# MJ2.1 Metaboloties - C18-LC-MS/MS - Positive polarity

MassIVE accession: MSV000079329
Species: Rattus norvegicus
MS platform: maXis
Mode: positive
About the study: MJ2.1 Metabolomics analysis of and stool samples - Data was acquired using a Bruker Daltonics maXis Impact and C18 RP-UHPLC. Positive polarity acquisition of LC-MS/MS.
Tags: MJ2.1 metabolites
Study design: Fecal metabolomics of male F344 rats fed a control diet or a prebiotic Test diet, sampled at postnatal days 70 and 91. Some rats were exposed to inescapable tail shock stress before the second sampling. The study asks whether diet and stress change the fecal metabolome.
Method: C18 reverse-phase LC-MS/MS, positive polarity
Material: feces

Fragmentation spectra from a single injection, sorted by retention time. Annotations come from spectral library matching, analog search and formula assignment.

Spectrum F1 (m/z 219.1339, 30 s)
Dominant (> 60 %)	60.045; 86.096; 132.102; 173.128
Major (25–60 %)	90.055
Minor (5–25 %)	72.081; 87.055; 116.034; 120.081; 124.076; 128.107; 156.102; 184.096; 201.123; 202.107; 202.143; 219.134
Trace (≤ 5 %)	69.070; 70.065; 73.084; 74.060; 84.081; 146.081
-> [M+H]+, C9H18N2O4, CC(C)CC(NC(=O)C(N)CO)C(=O)O, Serylleucine [level 2] Could also be Ser-Ile (CCC(C)C(NC(=O)C(N)CO)C(=O)O). Belongs to Organic acids and derivatives > Carboxylic acids and derivatives.
Peak assignments: 60.045 C2H6NO+ (C7H13NO3 lost); 69.070 C5H9+ (C4H10N2O4 lost); 70.065 C4H8N+ (C5H11NO4 lost); 72.081 C4H10N+ (C5H9NO4 lost); 74.060 C3H8NO+ (C6H11NO3 lost); 84.081 C5H10N+ (C4H9NO4 lost); 86.096 C5H12N+ (C4H7NO4 lost); 87.055 C3H7N2O+ (C6H12O3 lost); 128.107 C7H14NO+ (C2H5NO3 lost); 132.102 C6H14NO2+ (C3H5NO2 lost); 173.128 C8H17N2O2+ (CH2O2 lost); 201.123 C9H17N2O3+ (H2O lost); 219.134 C9H19N2O4+ precursor

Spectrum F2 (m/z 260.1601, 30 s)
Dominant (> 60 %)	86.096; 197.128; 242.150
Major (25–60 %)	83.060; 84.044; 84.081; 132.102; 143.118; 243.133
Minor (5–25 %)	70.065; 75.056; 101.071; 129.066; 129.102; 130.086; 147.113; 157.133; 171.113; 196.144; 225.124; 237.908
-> C11H22N3O4+; most likely C11H21N3O4 as [M+H]+. No structure assigned.
Candidates for C11H21N3O4 [M+H]+, with the chance of each: Gln-Ile, CCC(C)C(NC(=O)C(N)CCC(N)=O)C(=O)O (10%); Gln-Leu, CC(C)CC(NC(=O)C(N)CCC(N)=O)C(=O)O (6%); not listed (84%)
Peak assignments: 70.065 C4H8N+ (C7H14N2O4 lost); 75.056 C2H7N2O+ (C9H15NO3 lost); 83.060 C4H7N2+ (C7H15NO4 lost); 84.044 C4H6NO+ (C7H16N2O3 lost); 84.081 C5H10N+ (C6H12N2O4 lost); 86.096 C5H12N+ (C6H10N2O4 lost); 101.071 C4H9N2O+ (C7H13NO3 lost); 129.066 C5H9N2O2+ (C6H13NO2 lost); 129.102 C6H13N2O+ (C5H9NO3 lost); 130.086 C6H12NO2+ (C5H10N2O2 lost); 132.102 C6H14NO2+ (C5H8N2O2 lost); 143.118 C7H15N2O+ (C4H7NO3 lost); 147.113 C6H15N2O2+ (C5H7NO2 lost); 157.133 C8H17N2O+ (C3H5NO3 lost); 171.113 C8H15N2O2+ (C3H7NO2 lost); 196.144 C10H18N3O+ (CH2O2 + H2O lost); 197.128 C10H17N2O2+ (CH5NO2 lost); 225.124 C11H17N2O3+ (H2O + NH3 lost); 242.150 C11H20N3O3+ (H2O lost); 243.133 C11H19N2O4+ (NH3 lost)

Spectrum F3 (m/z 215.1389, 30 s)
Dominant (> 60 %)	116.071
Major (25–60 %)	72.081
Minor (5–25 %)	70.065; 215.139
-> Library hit: Valylproline; C10H18N2O3; [M+H]+; N1(C(=O)C(N)C(C)C)CCCC1C(=O)O. Compound class: Organic acids and derivatives > Carboxylic acids and derivatives.
Peak assignments: 70.065 C4H8N+ pyrrolinium (proline/pyrrolidine immonium); 72.081 C4H10N+ valine immonium; 116.071 C5H10NO2+ (*N1CCCC1C(=O)O); 215.139 C10H19N2O3+ precursor

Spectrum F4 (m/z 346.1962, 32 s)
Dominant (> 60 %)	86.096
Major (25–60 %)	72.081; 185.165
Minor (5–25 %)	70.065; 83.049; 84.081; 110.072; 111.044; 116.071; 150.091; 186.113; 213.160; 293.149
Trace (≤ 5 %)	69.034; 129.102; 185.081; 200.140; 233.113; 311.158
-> C15H28N3O6+; most likely C15H27N3O6 as [M+H]+. No structure assigned. Class: Polypeptides.
Candidates for C15H27N3O6 [M+H]+, with the chance of each: Val-Leu-Asp, CC(C)CC(NC(=O)C(N)C(C)C)C(=O)NC(CC(=O)O)C(=O)O (7%); Val-Ile-Asp, CCC(C)C(NC(=O)C(N)C(C)C)C(=O)NC(CC(=O)O)C(=O)O (4%); not listed (89%)
Peak assignments: 69.034 C4H5O+; 70.065 C4H8N+; 72.081 C4H10N+; 83.049 C5H7O+; 84.081 C5H10N+; 86.096 C5H12N+; 110.072 C5H8N3+; 111.044 C6H7O2+; 116.071 C5H10NO2+; 129.102 C6H13N2O+; 150.091 C9H12NO+ (C6H16N2O5 lost); 185.081 C9H13O4+ (C6H15N3O2 lost); 185.165 C10H21N2O+ (C5H7NO5 lost); 186.113 C9H16NO3+ (C6H12N2O3 lost); 213.160 C11H21N2O2+ (C4H7NO4 lost); 233.113 C9H17N2O5+ (C6H11NO lost); 293.149 C15H21N2O4+ (2 H2O + NH3 lost)

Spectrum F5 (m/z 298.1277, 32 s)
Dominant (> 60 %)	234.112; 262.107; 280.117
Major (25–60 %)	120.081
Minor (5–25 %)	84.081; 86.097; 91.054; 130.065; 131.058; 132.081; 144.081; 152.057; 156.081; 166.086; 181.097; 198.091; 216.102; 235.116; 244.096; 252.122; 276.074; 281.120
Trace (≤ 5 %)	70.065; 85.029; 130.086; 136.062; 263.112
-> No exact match. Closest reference: a known compound, O=CC(NC(Cc1ccccc1)C(=O)O)C(O)C(O)C(O)CO ([M+H]+ 328.1391), shifted by -30.0106 (-CH2O). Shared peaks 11, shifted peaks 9. Ion C14H20NO6+, neutral C14H19NO6. The scaffold is a hypothesis.
Peak assignments: 85.029 C4H5O2+; 91.054 C7H7+; 120.081 C8H10N+ (C6H10O6 lost); 130.065 C9H8N+ (C5H12O6 lost); 132.081 C9H10N+ (C5H10O6 lost); 144.081 C10H10N+ (C4H10O6 lost); 156.081 C11H10N+ (C3H10O6 lost); 166.086 C9H12NO2+ (C5H8O4 lost); 198.091 C13H12NO+ (CH8O5 lost); 216.102 C13H14NO2+ (CH6O4 lost); 234.112 C13H16NO3+ (CH2O2 + H2O lost); 244.096 C14H14NO3+ (3 H2O lost); 252.122 C13H18NO4+ (CH2O2 lost); 262.107 C14H16NO4+ (2 H2O lost); 280.117 C14H18NO5+ (H2O lost)

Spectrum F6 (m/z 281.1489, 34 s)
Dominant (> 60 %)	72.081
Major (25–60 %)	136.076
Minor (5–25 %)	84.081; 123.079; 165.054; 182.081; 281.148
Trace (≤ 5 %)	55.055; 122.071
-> Val-Tyr, C14H20N2O4, [M+H]+, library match (level 2). SMILES CC(C)C(N)C(=O)NC(Cc1ccc(O)cc1)C(=O)O. Belongs to Organic acids and derivatives > Carboxylic acids and derivatives.
Peak assignments: 55.055 C4H7+; 72.081 C4H10N+ valine immonium; 136.076 C8H10NO+ tyrosine immonium; 165.054 C9H9O3+ (*C(Cc1ccc(O)cc1)C(=O)O); 182.081 C9H12NO3+ (*NC(Cc1ccc(O)cc1)C(=O)O); 281.148 C14H21N2O4+ precursor

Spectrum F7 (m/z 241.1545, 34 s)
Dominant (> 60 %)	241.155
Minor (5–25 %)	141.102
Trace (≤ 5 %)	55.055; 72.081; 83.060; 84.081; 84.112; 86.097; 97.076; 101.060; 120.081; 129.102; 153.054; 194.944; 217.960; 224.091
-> Ion formula C12H21N2O3+; adduct and structure open.
Peak assignments: 55.055 C4H7+ (C8H14N2O3 lost); 72.081 C4H10N+ (C8H11NO3 lost); 83.060 C4H7N2+ (C8H14O3 lost); 84.081 C5H10N+ (C7H11NO3 lost); 86.097 C5H12N+ (C7H9NO3 lost); 97.076 C5H9N2+ (C7H12O3 lost); 101.060 C5H9O2+ (C7H12N2O lost); 120.081 C8H10N+ (C4H11NO3 lost); 129.102 C6H13N2O+ (C6H8O2 lost); 141.102 C7H13N2O+ (C5H8O2 lost); 153.054 C8H9O3+ (C4H12N2 lost); 241.155 C12H21N2O3+ precursor

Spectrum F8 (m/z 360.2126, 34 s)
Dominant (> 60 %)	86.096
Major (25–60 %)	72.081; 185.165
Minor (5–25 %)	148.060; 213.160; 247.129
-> C16H30N3O6+; most likely C16H29N3O6 as [M+H]+. No structure assigned. Class: Polypeptides.
Candidates for C16H29N3O6 [M+H]+, with the chance of each: Ile-Val-Glu, CCC(C)C(N)C(=O)NC(C(=O)NC(CCC(=O)O)C(=O)O)C(C)C (48%); Leu-Val-Glu, CC(C)CC(N)C(=O)NC(C(=O)NC(CCC(=O)O)C(=O)O)C(C)C (6%); Val-Ile-Glu, CCC(C)C(NC(=O)C(N)C(C)C)C(=O)NC(CCC(=O)O)C(=O)O (4%); not listed (42%)
Peak assignments: 72.081 C4H10N+; 86.096 C5H12N+; 148.060 C5H10NO4+; 185.165 C10H21N2O+ (C6H9NO5 lost); 213.160 C11H21N2O2+ (C5H9NO4 lost); 247.129 C10H19N2O5+ (C6H11NO lost)

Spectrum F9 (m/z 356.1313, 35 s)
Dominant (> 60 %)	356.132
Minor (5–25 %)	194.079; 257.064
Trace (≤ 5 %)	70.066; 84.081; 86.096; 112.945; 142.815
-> Ion formula C14H23NNaO8+; adduct and structure open. Another ion of the same compound would help confirm this.
Peak assignments: 70.066 C4H8N+; 84.081 C5H10N+; 86.096 C5H12N+; 194.079 C8H13NNaO3+ (C6H10O5 lost); 257.064 C9H14NaO7+ (C5H9NO lost); 356.132 C14H23NNaO8+ precursor

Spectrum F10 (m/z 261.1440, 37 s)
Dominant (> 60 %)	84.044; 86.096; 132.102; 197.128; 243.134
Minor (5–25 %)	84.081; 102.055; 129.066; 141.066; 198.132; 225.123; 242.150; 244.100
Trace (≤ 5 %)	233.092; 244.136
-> C11H21N2O5+; most likely C11H20N2O5 as [M+H]+. No structure assigned. Class: Carboxylic acids and derivatives.
Candidates for C11H20N2O5 [M+H]+, with the chance of each: glutamylisoleucine, CCC(C)C(NC(=O)C(N)CCC(=O)O)C(=O)O (43%); Glu-Leu, CC(C)CC(NC(=O)C(N)CCC(=O)O)C(=O)O (3%); gamma-Glu-Ile, CCC(C)C(NC(=O)CCC(N)C(=O)O)C(=O)O (3%); not listed (51%)
Peak assignments: 84.044 C4H6NO+ (C7H15NO4 lost); 84.081 C5H10N+ (C6H11NO5 lost); 86.096 C5H12N+ (C6H9NO5 lost); 102.055 C4H8NO2+ (C7H13NO3 lost); 129.066 C5H9N2O2+ (C6H12O3 lost); 132.102 C6H14NO2+ (C5H7NO3 lost); 141.066 C6H9N2O2+ (C5H12O3 lost); 197.128 C10H17N2O2+ (CH2O2 + H2O lost); 225.123 C11H17N2O3+ (2 H2O lost); 243.134 C11H19N2O4+ (H2O lost)

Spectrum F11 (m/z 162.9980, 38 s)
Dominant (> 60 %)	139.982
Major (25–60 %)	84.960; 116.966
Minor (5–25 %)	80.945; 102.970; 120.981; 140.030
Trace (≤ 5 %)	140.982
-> Unknown.

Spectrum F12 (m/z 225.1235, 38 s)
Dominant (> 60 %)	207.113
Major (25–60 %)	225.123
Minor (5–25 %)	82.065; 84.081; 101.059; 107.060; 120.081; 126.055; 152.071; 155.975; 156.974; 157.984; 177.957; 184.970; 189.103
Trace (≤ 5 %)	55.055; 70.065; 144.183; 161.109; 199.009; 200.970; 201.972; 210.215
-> Ion formula C11H17N2O3+; adduct and structure open.
Peak assignments: 55.055 C4H7+ (C7H10N2O3 lost); 70.065 C4H8N+ (C7H9NO3 lost); 82.065 C5H8N+ (C6H9NO3 lost); 84.081 C5H10N+ (C6H7NO3 lost); 101.059 C5H9O2+ (C6H8N2O lost); 107.060 C6H7N2+ (C5H10O3 lost); 120.081 C8H10N+ (C3H7NO3 lost); 126.055 C6H8NO2+ (C5H9NO lost); 152.071 C8H10NO2+ (C3H7NO lost); 189.103 C11H13N2O+ (2 H2O lost); 207.113 C11H15N2O2+ (H2O lost); 225.123 C11H17N2O3+ precursor

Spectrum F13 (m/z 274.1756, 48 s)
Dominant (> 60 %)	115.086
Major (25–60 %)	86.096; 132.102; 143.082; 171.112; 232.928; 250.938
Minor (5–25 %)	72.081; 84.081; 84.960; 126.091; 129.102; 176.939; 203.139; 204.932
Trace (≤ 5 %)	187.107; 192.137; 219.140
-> C12H24N3O4+; most likely C12H23N3O4 as [M+H]+. No structure assigned.
Candidates for C12H23N3O4 [M+H]+, with the chance of each: Ala-Ala-Leu, CC(C)CC(NC(=O)C(C)NC(=O)C(C)N)C(=O)O (19%); Ala-Ala-Ile, CCC(C)C(NC(=O)C(C)NC(=O)C(C)N)C(=O)O (14%); not listed (67%)
Peak assignments: 72.081 C4H10N+; 84.081 C5H10N+ (C7H14N2O4 lost); 86.096 C5H12N+ (C7H12N2O4 lost); 115.086 C5H11N2O+ (C7H13NO3 lost); 126.091 C7H12NO+ (C5H12N2O3 lost); 129.102 C6H13N2O+ (C6H11NO3 lost); 132.102 C6H14NO2+ (C6H10N2O2 lost); 143.082 C6H11N2O2+ (C6H13NO2 lost); 171.112 C8H15N2O2+ (C4H9NO2 lost); 187.107 C8H15N2O3+ (C4H9NO lost); 203.139 C9H19N2O3+ (C3H5NO lost)

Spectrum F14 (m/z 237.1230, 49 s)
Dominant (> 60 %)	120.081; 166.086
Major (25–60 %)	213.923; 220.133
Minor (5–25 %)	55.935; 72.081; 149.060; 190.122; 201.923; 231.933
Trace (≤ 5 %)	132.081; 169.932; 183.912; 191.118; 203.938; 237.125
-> C12H17N2O3+; most likely C12H16N2O3 as [M+H]+. No structure assigned. Class: Carboxylic acids and derivatives.
Peak assignments: 72.081 C4H10N+ (C8H7NO3 lost); 120.081 C8H10N+ (C4H7NO3 lost); 132.081 C9H10N+ (C3H7NO3 lost); 149.060 C9H9O2+ (C3H8N2O lost); 166.086 C9H12NO2+ (C3H5NO lost); 191.118 C11H15N2O+ (CH2O2 lost); 237.125 C12H17N2O3+ precursor

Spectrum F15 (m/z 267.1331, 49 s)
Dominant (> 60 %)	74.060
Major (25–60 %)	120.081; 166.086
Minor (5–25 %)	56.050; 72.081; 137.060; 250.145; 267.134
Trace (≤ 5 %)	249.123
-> Neutral formula C13H18N2O4 ([M+H]+); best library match H-Thr-Phe-OH, SMILES CC(O)C(N)C(=O)NC(Cc1ccccc1)C(=O)O. Compound class: Organic acids and derivatives > Carboxylic acids and derivatives.
Peak assignments: 56.050 C3H6N+; 72.081 C4H10N+ (C9H9NO4 lost); 74.060 C3H8NO+ (C10H11NO3 lost); 120.081 C8H10N+ phenylalanine immonium; 137.060 C8H9O2+ (C5H10N2O2 lost); 166.086 C9H12NO2+ (*NC(Cc1ccccc1)C(=O)O); 249.123 C13H17N2O3+ (H2O lost); 267.134 C13H19N2O4+ precursor

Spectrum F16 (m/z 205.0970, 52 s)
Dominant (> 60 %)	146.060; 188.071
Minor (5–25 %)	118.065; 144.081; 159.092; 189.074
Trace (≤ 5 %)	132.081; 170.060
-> Neutral formula C11H12N2O2 ([M+H]+); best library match Tryptophan, SMILES c1cccc2c(CC(N)C(=O)O)c[nH]c12. Could also be O=C(O)CNCc1c[nH]c2ccccc12. Compound class: Organoheterocyclic compounds > Indoles and derivatives.
Peak assignments: 118.065 C8H8N+ (C3H5NO2 lost); 132.081 C9H10N+ (C2H3NO2 lost); 144.081 C10H10N+ (CH3NO2 lost); 146.060 C9H8NO+ (C2H5NO lost); 159.092 C10H11N2+ (CH2O2 lost); 170.060 C11H8NO+ (H2O + NH3 lost); 188.071 C11H10NO2+ (NH3 lost)

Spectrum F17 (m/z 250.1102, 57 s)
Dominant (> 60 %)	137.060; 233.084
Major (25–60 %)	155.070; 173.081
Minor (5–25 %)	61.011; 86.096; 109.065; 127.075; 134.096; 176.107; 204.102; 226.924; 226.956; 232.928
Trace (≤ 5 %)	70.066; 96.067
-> C10H20NO4S+; most likely C10H16O4S as [M+NH4]+. No structure assigned.
Peak assignments: 61.011 C2H5S+ (C8H15NO4 lost); 109.065 C7H9O+ (C3H11NO3S lost); 127.075 C7H11O2+ (C3H9NO2S lost); 137.060 C8H9O2+ (C2H11NO2S lost); 155.070 C8H11O3+ (C2H9NOS lost); 173.081 C8H13O4+ (C2H7NS lost); 233.084 C10H17O4S+ (NH3 lost)

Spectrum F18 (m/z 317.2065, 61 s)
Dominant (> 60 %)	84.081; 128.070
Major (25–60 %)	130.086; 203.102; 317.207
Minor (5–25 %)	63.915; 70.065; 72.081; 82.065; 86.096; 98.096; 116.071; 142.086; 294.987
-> C15H29N2O5+; most likely C15H28N2O5 as [M+H]+. No structure assigned. Class: Carboxylic acids and derivatives.
Peak assignments: 70.065 C4H8N+; 72.081 C4H10N+; 82.065 C5H8N+; 84.081 C5H10N+; 86.096 C5H12N+; 98.096 C6H12N+; 116.071 C5H10NO2+; 128.070 C6H10NO2+ (C9H19NO3 lost); 130.086 C6H12NO2+ (C9H17NO3 lost); 142.086 C7H12NO2+ (C8H17NO3 lost); 203.102 C8H15N2O4+ (C7H14O lost); 317.207 C15H29N2O5+ precursor
